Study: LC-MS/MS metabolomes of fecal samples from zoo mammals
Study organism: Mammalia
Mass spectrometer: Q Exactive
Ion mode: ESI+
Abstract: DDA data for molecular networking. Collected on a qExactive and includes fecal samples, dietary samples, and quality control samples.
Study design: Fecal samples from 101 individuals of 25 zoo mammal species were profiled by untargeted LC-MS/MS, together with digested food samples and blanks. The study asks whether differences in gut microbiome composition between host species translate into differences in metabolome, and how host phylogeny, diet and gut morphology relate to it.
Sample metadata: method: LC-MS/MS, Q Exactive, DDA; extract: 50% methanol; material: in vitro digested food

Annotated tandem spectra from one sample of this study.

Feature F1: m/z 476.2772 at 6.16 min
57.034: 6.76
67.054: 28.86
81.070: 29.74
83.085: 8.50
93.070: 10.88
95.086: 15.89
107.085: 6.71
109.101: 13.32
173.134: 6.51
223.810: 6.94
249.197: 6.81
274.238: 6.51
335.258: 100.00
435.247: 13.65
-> Peaks explained: 335.258 C21H35O3+, 109.101 C8H13+, 95.086 C7H11+, 93.070 C7H9+, 81.070 C6H9+, 67.054 C5H7+. lysophosphatidylethanolamine; LPE 18:3; C23H42NO7P; [M+H]+.

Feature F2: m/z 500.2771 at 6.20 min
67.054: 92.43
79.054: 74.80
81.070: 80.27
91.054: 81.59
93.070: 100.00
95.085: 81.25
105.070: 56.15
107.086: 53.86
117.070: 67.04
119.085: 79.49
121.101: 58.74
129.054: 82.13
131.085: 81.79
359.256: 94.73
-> Level 3: LPE 20:5 | C25H42NO7P | [M+H]+.

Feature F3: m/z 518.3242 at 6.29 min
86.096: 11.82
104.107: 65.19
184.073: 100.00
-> lysophosphatidylcholine; LPC 18:3; C26H48NO7P; [M+H]+.

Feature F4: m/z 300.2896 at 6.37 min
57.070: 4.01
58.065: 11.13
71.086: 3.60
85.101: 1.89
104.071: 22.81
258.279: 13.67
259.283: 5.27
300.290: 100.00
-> The ion is C18H38NO2+.

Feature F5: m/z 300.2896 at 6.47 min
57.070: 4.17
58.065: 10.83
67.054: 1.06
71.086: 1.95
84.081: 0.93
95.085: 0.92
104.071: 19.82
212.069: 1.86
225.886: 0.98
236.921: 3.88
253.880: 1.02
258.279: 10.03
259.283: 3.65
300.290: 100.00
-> Fragment formulas: 258.279 C16H36NO+, 104.071 C4H10NO2+, 58.065 C3H8N+, 57.070 C4H9+. The ion is C18H38NO2+.

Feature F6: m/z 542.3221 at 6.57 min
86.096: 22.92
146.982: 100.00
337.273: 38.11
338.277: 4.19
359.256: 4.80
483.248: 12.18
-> C26H50NNaO7P+; most likely C26H50NO7P as [M+Na]+. No structure assigned. Likely class: Glycerophospholipids.

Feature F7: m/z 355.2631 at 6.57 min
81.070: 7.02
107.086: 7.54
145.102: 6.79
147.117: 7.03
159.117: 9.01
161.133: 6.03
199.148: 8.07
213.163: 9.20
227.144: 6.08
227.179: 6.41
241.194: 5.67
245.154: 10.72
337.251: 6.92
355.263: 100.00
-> Fragment formulas: 245.154 C16H21O2+, 213.163 C16H21+, 199.148 C15H19+, 159.117 C12H15+, 147.117 C11H15+, 107.086 C8H11+. The ion is C24H35O2+.

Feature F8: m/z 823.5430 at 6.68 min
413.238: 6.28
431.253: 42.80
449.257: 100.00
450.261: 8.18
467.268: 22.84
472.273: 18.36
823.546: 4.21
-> No confident match or formula.

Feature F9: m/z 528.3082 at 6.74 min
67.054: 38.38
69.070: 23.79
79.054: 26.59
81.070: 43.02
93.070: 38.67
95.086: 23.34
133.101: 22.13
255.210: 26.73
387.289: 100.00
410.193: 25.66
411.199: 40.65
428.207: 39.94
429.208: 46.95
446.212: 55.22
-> [M+H]+ of LPE 22:5, C27H46NO7P (rule-based lipid annotation).

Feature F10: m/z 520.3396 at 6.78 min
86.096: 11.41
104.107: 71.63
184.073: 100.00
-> LPC 18:2, C26H50NO7P, [M+H]+; lysophosphatidylcholine by its class-specific fragments.

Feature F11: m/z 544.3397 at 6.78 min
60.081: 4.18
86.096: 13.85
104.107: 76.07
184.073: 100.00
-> Lipid: LPC 20:4 (C28H50NO7P, [M+H]+).

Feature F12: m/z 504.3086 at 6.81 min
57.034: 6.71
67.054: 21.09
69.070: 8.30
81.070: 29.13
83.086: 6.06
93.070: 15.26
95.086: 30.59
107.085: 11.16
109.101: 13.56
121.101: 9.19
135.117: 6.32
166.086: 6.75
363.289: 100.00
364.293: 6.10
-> Assigned ions: 363.289 C23H39O3+, 95.086 C7H11+, 81.070 C6H9+. LPE 20:3, C25H46NO7P, [M+H]+; lysophosphatidylethanolamine by its class-specific fragments.
